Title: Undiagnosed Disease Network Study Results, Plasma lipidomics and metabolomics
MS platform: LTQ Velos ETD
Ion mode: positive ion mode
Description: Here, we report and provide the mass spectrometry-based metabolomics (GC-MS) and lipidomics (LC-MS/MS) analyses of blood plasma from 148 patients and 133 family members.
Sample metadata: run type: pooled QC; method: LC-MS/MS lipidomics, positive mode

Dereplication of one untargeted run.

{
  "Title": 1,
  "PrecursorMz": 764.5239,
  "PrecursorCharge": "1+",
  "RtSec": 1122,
  "data": [[623.506, 100, "C41H67O4+"], [354.280, 8, "C24H36NO+"], [313.275, 13, "C19H37O3+"], [239.238, 8, "C16H31O+"], [145.102, 8, "C11H13+"], [133.102, 6, "C10H13+"], [131.086, 12, "C10H11+"], [119.086, 9, "C9H11+"], [117.070, 7, "C9H9+"], [109.101, 10, "C8H13+"], [105.070, 7, "C8H9+"], [95.086, 15, "C7H11+"], [93.070, 8, "C7H9+"], [91.054, 12, "C7H7+"]]
}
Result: Composition C43H75NO8P+; not identified further.

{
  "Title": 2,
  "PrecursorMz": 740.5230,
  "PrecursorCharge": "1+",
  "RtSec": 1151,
  "data": [[599.506, 80, "C39H67O4+"], [367.286, 10, "C22H39O4+"], [330.280, 12, "C22H36NO+"], [313.275, 100, "C19H37O3+"], [239.238, 11, "C16H31O+"], [203.180, 18, "C15H23+"], [133.102, 13, "C10H13+"], [123.117, 7, "C9H15+"], [119.086, 15, "C9H11+"], [109.101, 13, "C8H13+"], [105.070, 10, "C8H9+"], [95.086, 19, "C7H11+"], [93.070, 7, "C7H9+"], [91.054, 12, "C7H7+"]]
}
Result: Level 3: PE 36:4 | C41H74NO8P | [M+H]+.

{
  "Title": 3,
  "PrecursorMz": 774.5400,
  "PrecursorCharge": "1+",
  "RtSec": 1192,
  "data": [[390.278, 7, "C20H41NO4P+"], [385.276, 27, "C25H37O3+"], [292.301, 4], [186.078, 5], [185.078, 18], [184.074, 100, "C5H15NO4P+"], [133.102, 1], [131.086, 2], [125.000, 3], [119.086, 2], [107.086, 1], [105.070, 1], [93.070, 2], [91.054, 2]]
}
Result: Composition C45H77NO7P+; not identified further. Class: Glycerophospholipids.

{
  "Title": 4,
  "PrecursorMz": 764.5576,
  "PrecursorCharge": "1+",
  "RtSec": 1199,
  "data": [[764.560, 12, "C42H80NNaO7P+ precursor"], [705.486, 97, "C39H71NaO7P+"], [623.504, 6], [601.522, 3], [581.493, 27], [559.510, 19, "C37H67O3+"], [279.269, 30, "C19H35O+"], [164.009, 4], [146.982, 100, "C2H5NaO4P+"], [135.117, 3], [121.102, 4], [109.101, 3], [97.065, 3], [95.086, 5, "C7H11+"]]
}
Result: C42H80NNaO7P+; most likely C42H80NO7P as [M+Na]+. No structure assigned. Class: Glycerophospholipids.

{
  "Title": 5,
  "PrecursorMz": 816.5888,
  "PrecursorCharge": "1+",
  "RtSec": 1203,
  "data": [[816.591, 7, "C46H84NNaO7P+ precursor"], [758.521, 12], [757.517, 100, "C43H75NaO7P+"], [634.529, 10], [633.524, 88], [612.546, 4], [611.542, 30, "C41H71O3+"], [427.260, 2], [184.074, 4], [146.982, 56, "C2H5NaO4P+"], [125.133, 2], [111.117, 6, "C8H15+"], [97.101, 10, "C7H13+"], [95.086, 3]]
}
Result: C46H84NNaO7P+; most likely C46H84NO7P as [M+Na]+. No structure assigned.

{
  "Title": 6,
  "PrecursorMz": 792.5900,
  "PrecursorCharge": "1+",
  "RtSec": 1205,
  "data": [[734.604, 1], [733.558, 33, "C44H78O6P+"], [732.587, 100], [731.607, 8], [651.609, 13, "C45H79O2+"], [630.769, 1], [612.678, 4], [608.554, 2], [526.352, 9], [506.387, 2], [262.207, 2], [184.073, 77, "C5H15NO4P+"]]
}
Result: Lipid: PC O-38:6 (C46H82NO7P, [M+H]+).

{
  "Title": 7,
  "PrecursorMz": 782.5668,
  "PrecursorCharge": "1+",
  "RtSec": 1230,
  "data": [[782.569, 12, "C42H82NNaO8P+ precursor"], [723.496, 28, "C39H73NaO8P+"], [600.510, 2], [599.503, 86], [577.521, 56, "C37H69O4+"], [526.328, 1], [478.332, 1], [467.255, 6, "C23H41NaO6P+"], [441.239, 2], [265.253, 3], [239.238, 2], [184.074, 27], [146.982, 100, "C2H5NaO4P+"], [95.085, 1]]
}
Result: Lipid PC 34:1 (C42H82NO8P, [M+Na]+); chains and positions are not fixed.

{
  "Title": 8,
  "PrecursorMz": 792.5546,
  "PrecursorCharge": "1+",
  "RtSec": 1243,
  "data": [[733.517, 11, "C43H74O7P+"], [651.537, 100, "C43H71O4+"], [609.524, 5], [587.542, 5, "C39H71O3+"], [354.280, 5, "C24H36NO+"], [341.306, 9, "C21H41O3+"], [184.074, 13, "C5H15NO4P+"], [146.982, 7], [131.086, 6, "C10H11+"], [119.086, 5, "C9H11+"], [109.101, 5, "C8H13+"], [105.070, 4, "C8H9+"], [95.086, 8, "C7H11+"], [91.054, 6, "C7H7+"]]
}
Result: Composition C45H79NO8P+; not identified further. Class: Glycerophospholipids.

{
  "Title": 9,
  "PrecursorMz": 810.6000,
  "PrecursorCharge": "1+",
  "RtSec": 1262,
  "data": [[810.596, 2, "C46H85NO8P+ precursor"], [751.520, 3], [750.517, 7], [627.527, 4], [626.524, 13], [625.519, 2], [605.545, 1], [604.541, 5], [185.078, 5], [184.074, 100, "C5H15NO4P+"], [146.983, 11], [125.000, 3]]
}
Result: C46H85NO8P+; most likely C46H84NO8P as [M+H]+. No structure assigned. Class: Glycerophospholipids.

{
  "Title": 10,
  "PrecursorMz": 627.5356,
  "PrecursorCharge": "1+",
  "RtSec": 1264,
  "data": [[627.536, 31, "C41H71O4+ precursor"], [341.306, 100, "C21H41O3+"], [203.180, 23, "C15H23+"], [133.102, 23, "C10H13+"], [131.086, 11, "C10H11+"], [123.117, 11, "C9H15+"], [121.102, 12, "C9H13+"], [119.086, 33, "C9H11+"], [109.101, 20, "C8H13+"], [105.070, 23, "C8H9+"], [97.101, 12, "C7H13+"], [95.086, 40, "C7H11+"], [93.070, 15, "C7H9+"], [91.054, 27, "C7H7+"]]
}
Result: C41H71O4+; most likely C41H72O5 as [M+H-H2O]+. No structure assigned.

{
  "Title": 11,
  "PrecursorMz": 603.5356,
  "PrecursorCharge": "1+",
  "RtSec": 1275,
  "data": [[603.537, 100, "C39H71O4+ precursor"], [267.269, 7, "C18H35O+"], [263.238, 15, "C18H31O+"], [137.133, 9, "C10H17+"], [135.117, 7, "C10H15+"], [133.102, 7, "C10H13+"], [123.117, 19, "C9H15+"], [121.102, 8, "C9H13+"], [111.117, 7, "C8H15+"], [109.101, 26, "C8H13+"], [107.086, 6, "C8H11+"], [97.101, 12, "C7H13+"], [95.086, 41, "C7H11+"], [93.070, 7, "C7H9+"]]
}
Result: C39H71O4+; most likely C39H72O5 as [M+H-H2O]+. No structure assigned.

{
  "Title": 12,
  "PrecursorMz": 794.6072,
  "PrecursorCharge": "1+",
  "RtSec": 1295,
  "data": [[735.655, 55], [734.752, 46], [734.103, 2], [653.778, 3], [611.708, 2], [610.686, 1], [526.368, 13, "C29H53NO5P+"], [508.466, 3], [184.075, 100]]
}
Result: ether phosphatidylcholine; PC O-38:5; C46H84NO7P; [M+H]+.

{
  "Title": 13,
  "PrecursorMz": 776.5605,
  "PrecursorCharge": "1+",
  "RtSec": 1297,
  "data": [[392.294, 24, "C20H43NO4P+"], [385.275, 100, "C25H37O3+"], [294.316, 16, "C20H40N+"], [185.078, 7], [184.074, 44, "C5H15NO4P+"], [145.102, 5, "C11H13+"], [133.102, 5, "C10H13+"], [131.086, 6, "C10H11+"], [119.086, 7, "C9H11+"], [107.086, 5, "C8H11+"], [105.070, 6, "C8H9+"], [95.086, 5, "C7H11+"], [93.070, 7, "C7H9+"], [91.054, 7, "C7H7+"]]
}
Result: Composition C45H79NO7P+; not identified further. Class: Glycerophospholipids.

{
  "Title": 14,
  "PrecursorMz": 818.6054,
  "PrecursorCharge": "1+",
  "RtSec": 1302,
  "data": [[818.608, 6, "C46H86NNaO7P+ precursor"], [760.536, 13], [759.532, 100, "C43H77NaO7P+"], [636.543, 9], [635.539, 83], [614.563, 3], [613.558, 28, "C41H73O3+"], [429.276, 2], [203.180, 1], [146.982, 60, "C2H5NaO4P+"]]
}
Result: C46H86NNaO7P+; most likely C46H86NO7P as [M+Na]+. No structure assigned. Class: Glycerophospholipids.

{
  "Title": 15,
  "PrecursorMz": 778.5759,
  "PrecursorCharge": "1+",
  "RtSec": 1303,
  "data": [[637.557, 76, "C43H73O3+"], [390.278, 20, "C20H41NO4P+"], [389.307, 100, "C25H41O3+"], [387.291, 68, "C25H39O3+"], [354.281, 37, "C24H36NO+"], [184.074, 33, "C5H15NO4P+"], [133.102, 15, "C10H13+"], [131.086, 15, "C10H11+"], [121.102, 15, "C9H13+"], [119.086, 17, "C9H11+"], [105.070, 15, "C8H9+"], [95.086, 20, "C7H11+"], [93.070, 19, "C7H9+"], [91.054, 15, "C7H7+"]]
}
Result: Composition C45H81NO7P+; not identified further.

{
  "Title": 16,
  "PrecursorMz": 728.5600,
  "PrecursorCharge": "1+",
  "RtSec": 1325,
  "data": [[392.294, 17, "C20H43NO4P+"], [339.290, 3], [337.275, 100, "C21H37O3+"], [294.316, 10, "C20H40N+"], [263.238, 3], [161.133, 1], [135.117, 2], [133.101, 1], [123.117, 2], [121.102, 2], [109.101, 3], [107.086, 1], [97.101, 2], [95.086, 5, "C7H11+"]]
}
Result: Composition C41H79NO7P+; not identified further. Class: Glycerophospholipids.

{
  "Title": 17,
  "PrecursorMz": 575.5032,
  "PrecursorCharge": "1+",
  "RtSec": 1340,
  "data": [[575.506, 100, "C37H67O4+ precursor"], [263.238, 33, "C18H31O+"], [239.238, 14, "C16H31O+"], [163.149, 10, "C12H19+"], [149.133, 12, "C11H17+"], [137.133, 17, "C10H17+"], [135.117, 19, "C10H15+"], [123.117, 34, "C9H15+"], [121.102, 22, "C9H13+"], [109.101, 50, "C8H13+"], [107.086, 11, "C8H11+"], [97.101, 18, "C7H13+"], [95.086, 71, "C7H11+"], [93.070, 12, "C7H9+"]]
}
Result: C37H67O4+; most likely C37H68O5 as [M+H-H2O]+. No structure assigned.

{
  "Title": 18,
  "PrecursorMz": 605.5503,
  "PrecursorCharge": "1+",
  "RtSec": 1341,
  "data": [[605.552, 100, "C39H73O4+ precursor"], [267.269, 7, "C18H35O+"], [265.254, 18, "C18H33O+"], [264.270, 4], [247.243, 7, "C18H31+"], [149.133, 7, "C11H17+"], [137.133, 6, "C10H17+"], [135.117, 14, "C10H15+"], [123.117, 12, "C9H15+"], [121.102, 13, "C9H13+"], [111.117, 11, "C8H15+"], [109.101, 22, "C8H13+"], [97.101, 17, "C7H13+"], [95.086, 28, "C7H11+"]]
}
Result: C39H73O4+; most likely C39H74O5 as [M+H-H2O]+. No structure assigned. Class: Glycerolipids.

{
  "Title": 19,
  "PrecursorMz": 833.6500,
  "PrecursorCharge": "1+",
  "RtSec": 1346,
  "data": [[833.655, 22, "C47H91N2NaO6P+ precursor"], [775.587, 2], [774.580, 89, "C44H82NNaO6P+"], [651.599, 2], [650.588, 100], [628.606, 2], [610.595, 1], [146.982, 6, "C2H5NaO4P+"]]
}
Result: C47H91N2NaO6P+; most likely C47H91N2O6P as [M+Na]+. No structure assigned.

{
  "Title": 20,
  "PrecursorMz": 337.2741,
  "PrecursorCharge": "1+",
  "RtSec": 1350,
  "data": [[337.275, 100, "C21H37O3+ precursor"], [263.238, 11, "C18H31O+"], [245.227, 5, "C18H29+"], [161.133, 4, "C12H17+"], [147.117, 4, "C11H15+"], [135.118, 4, "C10H15+"], [133.102, 4, "C10H13+"], [123.117, 7, "C9H15+"], [121.102, 5, "C9H13+"], [109.101, 11, "C8H13+"], [107.086, 4, "C8H11+"], [97.101, 5, "C7H13+"], [95.086, 14, "C7H11+"], [93.070, 4, "C7H9+"]]
}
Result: Composition C21H37O3+; not identified further.

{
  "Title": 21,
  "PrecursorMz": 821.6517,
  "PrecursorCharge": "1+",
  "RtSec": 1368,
  "data": [[821.654, 4, "C46H91N2NaO6P+ precursor"], [763.583, 18], [762.580, 39, "C43H82NNaO6P+"], [639.590, 41], [638.587, 100], [617.608, 1], [616.605, 3], [599.599, 1], [598.594, 3], [184.074, 33], [146.982, 15, "C2H5NaO4P+"], [125.000, 1]]
}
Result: C46H91N2NaO6P+; most likely C46H91N2O6P as [M+Na]+. No structure assigned. Class: Sphingolipids.

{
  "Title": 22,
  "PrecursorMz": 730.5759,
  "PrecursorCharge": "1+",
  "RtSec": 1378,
  "data": [[393.298, 2], [392.294, 16], [367.323, 2], [340.294, 13], [339.291, 100, "C21H39O3+"], [294.317, 12, "C20H40N+"], [265.254, 3], [247.243, 2], [149.133, 2], [135.117, 4], [121.102, 4], [109.102, 3], [97.101, 3], [95.086, 3]]
}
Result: Composition C41H81NO7P+; not identified further.

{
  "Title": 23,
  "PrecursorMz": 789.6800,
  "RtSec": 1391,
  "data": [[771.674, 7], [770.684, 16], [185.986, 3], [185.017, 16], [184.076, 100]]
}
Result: Unassigned.

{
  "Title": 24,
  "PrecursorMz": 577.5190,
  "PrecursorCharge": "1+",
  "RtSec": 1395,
  "data": [[577.521, 100, "C37H69O4+ precursor"], [265.254, 25, "C18H33O+"], [247.243, 12, "C18H31+"], [239.238, 16, "C16H31O+"], [149.133, 14, "C11H17+"], [137.133, 11, "C10H17+"], [135.117, 27, "C10H15+"], [123.117, 24, "C9H15+"], [121.102, 26, "C9H13+"], [111.117, 13, "C8H15+"], [109.101, 46, "C8H13+"], [107.086, 8, "C8H11+"], [97.101, 27, "C7H13+"], [95.086, 64, "C7H11+"]]
}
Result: Composition C37H69O4+; not identified further.

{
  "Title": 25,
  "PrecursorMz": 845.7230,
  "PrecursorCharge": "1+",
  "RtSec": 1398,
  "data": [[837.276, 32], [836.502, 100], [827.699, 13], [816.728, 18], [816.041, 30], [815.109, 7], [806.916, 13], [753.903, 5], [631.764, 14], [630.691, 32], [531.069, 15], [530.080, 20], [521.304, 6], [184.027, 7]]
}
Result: No annotation.

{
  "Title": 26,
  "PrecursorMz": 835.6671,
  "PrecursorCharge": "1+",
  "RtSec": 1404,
  "data": [[835.670, 4, "C47H93N2NaO6P+ precursor"], [777.600, 7], [776.596, 38, "C44H84NNaO6P+"], [653.607, 17], [652.603, 100], [630.622, 2], [612.611, 2], [146.982, 11, "C2H5NaO4P+"]]
}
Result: Lipid SM 42:2;O2 (C47H93N2O6P, [M+Na]+); chains and positions are not fixed.

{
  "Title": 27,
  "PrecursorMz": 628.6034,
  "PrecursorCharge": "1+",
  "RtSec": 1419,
  "data": [[628.603, 6, "C42H78NO2+ precursor"], [610.595, 4, "C42H76NO+"], [411.349, 2], [383.317, 2], [282.280, 11, "C18H36NO+"], [280.265, 20, "C18H34NO+"], [265.273, 1], [264.269, 54, "C18H34N+"], [263.258, 3], [262.254, 100, "C18H32N+"], [252.270, 6, "C17H34N+"], [250.254, 12, "C17H32N+"], [109.102, 2], [95.086, 2]]
}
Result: Cer 42:3;O2, C42H79NO3, [M+H-H2O]+; ceramide by its class-specific fragments.

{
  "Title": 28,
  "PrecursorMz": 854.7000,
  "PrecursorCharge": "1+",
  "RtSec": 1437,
  "data": [[854.700, 5, "C50H97NO7P+ precursor"], [186.078, 3], [185.078, 11], [184.074, 100, "C5H15NO4P+"], [125.000, 5, "C2H6O4P+"], [104.107, 1]]
}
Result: Level 3: PC O-42:3 | C50H96NO7P | [M+H]+.

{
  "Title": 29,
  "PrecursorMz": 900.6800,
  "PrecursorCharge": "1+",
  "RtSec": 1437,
  "data": [[900.685, 22, "C52H96NNaO7P+ precursor"], [842.612, 2], [841.611, 100, "C49H87NaO7P+"], [717.618, 41], [695.637, 14, "C47H83O3+"], [478.358, 1], [146.982, 12, "C2H5NaO4P+"], [111.117, 1], [97.101, 2]]
}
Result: C52H96NNaO7P+; most likely C52H96NO7P as [M+Na]+. No structure assigned. Class: Glycerophospholipids.

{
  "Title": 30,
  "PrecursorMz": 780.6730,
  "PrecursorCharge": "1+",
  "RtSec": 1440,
  "data": [[618.621, 3], [602.627, 5, "C41H80NO+"], [600.611, 2], [588.610, 1], [354.375, 3], [283.283, 1], [282.280, 13, "C18H36NO+"], [266.285, 1], [265.273, 8], [264.270, 100, "C18H34N+"], [253.273, 1], [252.270, 13, "C17H34N+"], [250.254, 10, "C17H32N+"], [238.254, 1]]
}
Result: Composition C47H90NO7+; not identified further.

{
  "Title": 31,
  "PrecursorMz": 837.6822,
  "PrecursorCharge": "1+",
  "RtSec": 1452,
  "data": [[837.686, 4, "C47H95N2NaO6P+ precursor"], [779.616, 11], [778.612, 44, "C44H86NNaO6P+"], [655.622, 24], [654.619, 100], [632.638, 2], [614.626, 2], [146.983, 12, "C2H5NaO4P+"]]
}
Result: C47H95N2NaO6P+; most likely C47H95N2O6P as [M+Na]+. No structure assigned.

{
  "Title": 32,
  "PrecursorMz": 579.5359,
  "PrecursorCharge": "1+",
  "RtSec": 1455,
  "data": [[579.536, 100, "C37H71O4+ precursor"], [267.269, 9, "C18H35O+"], [249.259, 2, "C18H33+"], [239.238, 14, "C16H31O+"], [221.227, 3, "C16H29+"], [165.164, 3, "C12H21+"], [151.149, 4, "C11H19+"], [137.133, 10, "C10H17+"], [125.133, 3, "C9H17+"], [123.117, 20, "C9H15+"], [111.117, 9, "C8H15+"], [109.101, 35, "C8H13+"], [97.101, 20, "C7H13+"], [95.086, 46, "C7H11+"]]
}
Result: Composition C37H71O4+; not identified further. Class: Glycerolipids.

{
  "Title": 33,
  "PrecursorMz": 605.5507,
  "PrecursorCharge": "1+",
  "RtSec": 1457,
  "data": [[605.552, 100, "C39H73O4+ precursor"], [267.269, 7, "C18H35O+"], [265.254, 16, "C18H33O+"], [264.269, 4], [247.243, 8, "C18H31+"], [149.133, 7, "C11H17+"], [137.133, 6, "C10H17+"], [135.117, 14, "C10H15+"], [123.117, 13, "C9H15+"], [121.102, 12, "C9H13+"], [111.117, 9, "C8H15+"], [109.101, 23, "C8H13+"], [97.101, 18, "C7H13+"], [95.086, 31, "C7H11+"]]
}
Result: Composition C39H73O4+; not identified further. Class: Glycerolipids.
